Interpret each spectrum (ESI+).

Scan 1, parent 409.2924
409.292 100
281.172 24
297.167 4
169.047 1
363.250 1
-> C22H42NaO5+; most likely C22H42O5 as [M+Na]+. No structure assigned. Likely class: Fatty Acyls. Confidence 0.98. RT 10.1 min.
Annotated peaks: 169.047: C6H10NaO4+ | 281.172: C14H26NaO4+ | 297.167: C14H26NaO5+ | 363.250: C20H36NaO4+ (C2H6O lost) | 409.292: C22H42NaO5+ precursor

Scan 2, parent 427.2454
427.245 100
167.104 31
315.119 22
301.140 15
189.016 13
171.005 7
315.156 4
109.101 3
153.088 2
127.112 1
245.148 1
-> C24H36NaO5+; most likely C24H36O5 as [M+Na]+. No structure assigned. Likely class: Benzene and substituted derivatives. Confidence 0.98. RT 10.2 min.
Annotated peaks: 109.101: C8H13+ | 127.112: C8H15O+ | 153.088: C7H14NaO2+ | 167.104: C8H16NaO2+ | 189.016: C8H6NaO4+ | 301.140: C16H22NaO4+ | 315.119: C16H20NaO5+ | 315.156: C17H24NaO4+ | 427.245: C24H36NaO5+ precursor
Candidates for C24H36O5 [M+Na]+, with the chance of each: CCCCC(CC)COC(=O)c1ccccc1C(=O)OCC(CC)CCC(C)=O (in silico) (0.08) | 2-O-octanoyl 1-O-octyl benzene-1,2-dicarboxylate, CCCCCCCCOC(=O)c1ccccc1C(=O)OC(=O)CCCCCCC (0.05) | other (0.87)

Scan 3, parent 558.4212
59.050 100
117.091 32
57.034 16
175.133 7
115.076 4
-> C27H56O10, seen as [M+NH4]+; assigned to PPG (9), CC(O)COC(C)COC(C)COC(C)COC(C)COC(C)COC(C)COC(C)COC(C)CO. Confidence 0.94. RT 11.8 min.
Annotated peaks: 57.034: C3H5O+ | 59.050: C3H7O+ | 115.076: C6H11O2+ | 117.091: C6H13O2+ | 175.133: C9H19O3+
Candidates for C27H56O10 [M+NH4]+, with the chance of each: PPG (9), CC(O)COC(C)COC(C)COC(C)COC(C)COC(C)COC(C)COC(C)COC(C)CO (0.94) | other (0.06)

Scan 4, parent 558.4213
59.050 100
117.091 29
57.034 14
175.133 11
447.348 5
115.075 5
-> C27H56O10, seen as [M+NH4]+; assigned to PPG (9), CC(O)COC(C)COC(C)COC(C)COC(C)COC(C)COC(C)COC(C)COC(C)CO. Confidence 0.94. RT 12.2 min.
Annotated peaks: 57.034: C3H5O+ | 59.050: C3H7O+ | 115.075: C6H11O2+ | 117.091: C6H13O2+ | 175.133: C9H19O3+
Candidates for C27H56O10 [M+NH4]+, with the chance of each: PPG (9), CC(O)COC(C)COC(C)COC(C)COC(C)COC(C)COC(C)COC(C)COC(C)CO (0.94) | other (0.06)

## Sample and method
Sample origin: Methanobacterium
Mass spectrometer: Q-Exactive
Study design: Untargeted LC-MS/MS natural product screening of a methane-producing archaeon (Methanobacterium). Wild type, a 15N-labelled wild type and a knockout strain were each run in duplicate.
Genotype: wild type
Method: Q-Exactive, MS2 high resolution
Treatment: 15N labelling
Dataset: Methanobacter - Natural Product screen
